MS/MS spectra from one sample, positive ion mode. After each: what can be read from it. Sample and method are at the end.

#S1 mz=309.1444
strong (>30%): 291.0973 291.1339 [C15H19N2O4+ (H2O lost)] 309.1452 [precursor]
medium (5-30%): 95.0491 [C6H7O+] 113.0346 [C4H5N2O2+ (C11H16O3 lost)] 123.0793 141.0547 [C7H9O3+ (C8H12N2O2 lost)] 175.0750 [C11H11O2+ (C4H10N2O3 lost)] 220.0972 [C12H14NO3+ (C3H7NO2 lost)] 228.0660 [C13H10NO3+ (C2H11NO2 lost)] 246.0762 [C13H12NO4+ (C2H9NO lost)] 246.1126 [C14H16NO3+ (CH5NO2 lost)] 247.1448 [C14H19N2O2+ (CH2O3 lost)] 263.1381 273.0869 273.1231 [C15H17N2O3+ (2 H2O lost)] 274.0714 292.0818 292.1180 [C15H18NO5+ (NH3 lost)]
weak (<5%): 218.0822 [C12H12NO3+ (C3H9NO2 lost)] 245.1277 [C14H17N2O2+ (CH2O2 + H2O lost)] 264.0869 [C13H14NO5+ (C2H7N lost)]
Assignment: The ion is C15H21N2O5+. RT 3.1 min.

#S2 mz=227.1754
strong (>30%): 100.1121 [C6H14N+ (C6H9NO2 lost)] 209.1649 [C12H21N2O+ (H2O lost)] 227.1755 [precursor]
weak (<5%): 83.0857
Assignment: The ion is C12H23N2O2+. RT 2.9 min.

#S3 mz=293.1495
strong (>30%): 293.1506 [precursor]
medium (5-30%): 247.1442 [C14H19N2O2+ (CH2O2 lost)] 275.1040 275.1390 [C15H19N2O3+ (H2O lost)]
weak (<5%): 122.0603 [C7H8NO+ (C8H13NO3 lost)] 124.0759 [C7H10NO+ (C8H11NO3 lost)] 147.0918 [C9H11N2+ (C6H10O4 lost)] 159.0806 [C11H11O+ (C4H10N2O3 lost)] 159.1174 [C12H15+ (C3H6N2O4 lost)] 173.0962 [C12H13O+ (C3H8N2O3 lost)] 187.1105 201.0896 233.1325 247.0979 247.1067 248.0919 [C13H14NO4+ (C2H7N lost)] 248.1284 [C14H18NO3+ (CH3NO lost)] 257.1276 261.1235 [C14H17N2O3+ (CH4O lost)] 265.1552 [C14H21N2O3+ (CO lost)] 276.0872 276.1238 [C15H18NO4+ (NH3 lost)]
Assignment: The ion is C15H21N2O4+. RT 3.2 min.

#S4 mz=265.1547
strong (>30%): 247.1443 [C14H19N2O2+ (H2O lost)] 265.1548 [precursor]
medium (5-30%): 219.1495 [C13H19N2O+ (CH2O2 lost)] 224.0191
weak (<5%): 223.0351 247.1093
Assignment: The ion is C14H21N2O3+. RT 3.2 min.

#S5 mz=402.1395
strong (>30%): 231.1022 [C14H15O3+ (C3H9NO7 lost)] 275.0917 [C15H15O5+ (C2H9NO5 lost)] 285.1126 293.1028 [C15H17O6+ (C2H7NO4 lost)] 303.0865 [C16H15O6+ (CH9NO4 lost)] 303.1230 321.0971 [C16H17O7+ (CH7NO3 lost)] 321.1336 331.1182 339.1078 [C16H19O8+ (CH5NO2 lost)] 349.0913 [C17H17O8+ (2 H2O + NH3 lost)] 349.1290 367.1023 [C17H19O9+ (H2O + NH3 lost)] 367.1396 384.1599 385.1072
medium (5-30%): 215.1062 [C14H15O2+ (C3H9NO8 lost)] 257.1171 [C16H17O3+ (CH7NO7 lost)] 259.0982 261.0756 [C14H13O5+ (C3H11NO5 lost)] 275.1244 277.1077 [C15H17O5+ (C2H7NO5 lost)]
Assignment: Ion C17H24NO10+, likely [M+NH4]+ of C17H20O10; structure open. RT 3.2 min.

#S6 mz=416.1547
strong (>30%): 317.1023 [C17H17O6+ (CH9NO4 lost)] 335.1127 [C17H19O7+ (CH7NO3 lost)] 353.1233 [C17H21O8+ (CH5NO2 lost)] 363.1078 [C18H19O8+ (2 H2O + NH3 lost)] 363.1453 381.1173 [C18H21O9+ (H2O + NH3 lost)] 399.1266
medium (5-30%): 111.0443 [C6H7O2+] 231.1015 [C14H15O3+ (C4H11NO7 lost)] 271.0968 [C16H15O4+ (C2H11NO6 lost)] 273.1127 [C16H17O4+ (C2H9NO6 lost)] 275.0924 [C15H15O5+ (C3H11NO5 lost)] 289.1074 [C16H17O5+ (C2H9NO5 lost)] 291.1229 [C16H19O5+ (C2H7NO5 lost)] 299.0927 307.1185 [C16H19O6+ (C2H7NO4 lost)] 317.1386 321.0972 [C16H17O7+ (C2H9NO3 lost)] 335.1501 345.0966 [C18H17O7+ (H9NO3 lost)] 345.1306 381.1566
Assignment: Ion C18H26NO10+, likely [M+NH4]+ of C18H22O10; structure open. RT 3.1 min.

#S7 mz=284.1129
strong (>30%): 266.1026 [C13H16NO5+ (H2O lost)] 284.1130 [precursor]
medium (5-30%): 107.0856 [C8H11+ (C5H7NO6 lost)] 151.0754 [C9H11O2+ (C4H7NO4 lost)] 192.1019 [C11H14NO2+ (C2H4O4 lost)] 220.0971 [C12H14NO3+ (CH2O2 + H2O lost)] 238.1075 [C12H16NO4+ (CH2O2 lost)]
weak (<5%): 105.0699 133.0650 164.1069 224.1642 248.0926 266.1363 266.1768
Assignment: Ion C13H18NO6+, likely [M+H]+ of C13H17NO6; structure open. RT 3.2 min.

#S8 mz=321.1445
strong (>30%): 289.1183 [C15H17N2O4+ (CH4O lost)] 321.1454 [precursor]
medium (5-30%): 261.1233 [C14H17N2O3+ (C2H4O2 lost)] 275.1375 303.0977 303.1339 [C16H19N2O4+ (H2O lost)]
weak (<5%): 138.0914 [C8H12NO+ (C8H9NO4 lost)] 173.0962 [C12H13O+ (C4H8N2O4 lost)] 187.1109 [C13H15O+ (C3H6N2O4 lost)] 207.1385 [C13H19O2+ (C3H2N2O3 lost)] 229.0972 [C13H13N2O2+ (C3H8O3 lost)] 229.1231 [C15H17O2+ (CH4N2O3 lost)] 243.1156 257.0901 258.1118 [C15H16NO3+ (CH5NO2 lost)] 259.1443 [C15H19N2O2+ (CH2O3 lost)] 271.1087 [C15H15N2O3+ (CH6O2 lost)] 275.0997 277.1558 [C15H21N2O3+ (CO2 lost)] 285.1220 303.1706 304.1137
Assignment: The ion is C16H21N2O5+. RT 3.0 min.

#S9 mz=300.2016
strong (>30%): 89.0598 [C4H9O2+] 133.0859 [C6H13O3+ (C6H17NO4 lost)] 283.1753 [C12H27O7+ (NH3 lost)]
medium (5-30%): 177.1122
weak (<5%): 107.0703 195.1227 239.1491
Assignment: [M+NH4]+ of C12H26O7: Hexaethylene glycol, OCCOCCOCCOCCOCCOCCO. RT 3.0 min.
Candidates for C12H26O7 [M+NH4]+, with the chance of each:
Hexaethylene glycol, OCCOCCOCCOCCOCCOCCO 0.95
other 0.05

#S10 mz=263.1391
strong (>30%): 263.1397 [precursor]
medium (5-30%): 158.0965 [C11H12N+ (C3H7NO3 lost)] 213.0666 213.1021 [C13H13N2O+ (CH6O2 lost)] 216.1024 [C13H14NO2+ (CH5NO lost)] 231.0768 231.1127 [C13H15N2O2+ (CH4O lost)] 245.0582 245.0915 245.1288 [C14H17N2O2+ (H2O lost)]
weak (<5%): 144.0808 [C10H10N+ (C4H9NO3 lost)] 173.0960 [C12H13O+ (C2H6N2O2 lost)] 174.0915 [C11H12NO+ (C3H7NO2 lost)] 175.1239 [C11H15N2+ (C3H4O3 lost)] 185.1083 [C12H13N2+ (C2H6O3 lost)] 198.0786 203.0844 217.0982 [C12H13N2O2+ (C2H6O lost)] 217.1368 219.1492 [C13H19N2O+ (CO2 lost)] 244.9613 246.1126 [C14H16NO3+ (NH3 lost)]
Assignment: The ion is C14H19N2O3+. RT 3.0 min.

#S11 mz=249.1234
strong (>30%): 231.1130 [C13H15N2O2+ (H2O lost)] 249.1236 [precursor]
medium (5-30%): 203.1185 [C12H15N2O+ (CH2O2 lost)] 216.0895
weak (<5%): 188.0943
Assignment: Ion C13H17N2O3+, likely [M+H]+ of C13H16N2O3; structure open. RT 2.9 min.
Candidates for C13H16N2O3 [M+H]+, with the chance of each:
Cc1c(N)c(O)c2c(C)c3n(c2c1O)CCC3O 0.05
Cc1c(CO)c2c(n1C)C(=O)C=C(N(C)C)C2=O 0.05
CC1=C(N2CC2)C(=O)C(CCO)=C(N2CC2)C1=O 0.03
other 0.87

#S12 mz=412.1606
strong (>30%): 130.1592 313.1072 [C18H17O5+ (CH9NO4 lost)] 331.1188 [C18H19O6+ (CH7NO3 lost)] 348.1082 [C17H18NO7+ (C2H8O2 lost)] 349.1304 359.1139 [C19H19O7+ (2 H2O + NH3 lost)] 366.1176 [C17H20NO8+ (C2H6O lost)] 376.1059 376.1447 377.1242 [C19H21O8+ (H2O + NH3 lost)] 394.1145 394.1567 395.1375 412.1614 [precursor]
medium (5-30%): 285.1118 [C17H17O4+ (C2H9NO5 lost)] 302.1075 313.1435 330.1001 330.1364 331.0811 [C17H15O7+ (C2H11NO2 lost)] 348.1479 377.0860
Assignment: The ion is C19H26NO9+. RT 3.1 min.

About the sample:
MS platform: Q Exactive
Method: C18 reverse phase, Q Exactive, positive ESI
Run type: pooled QC
Study: Lab ETNP 2017 and 2018
Tags: DOM, marine metabolomes
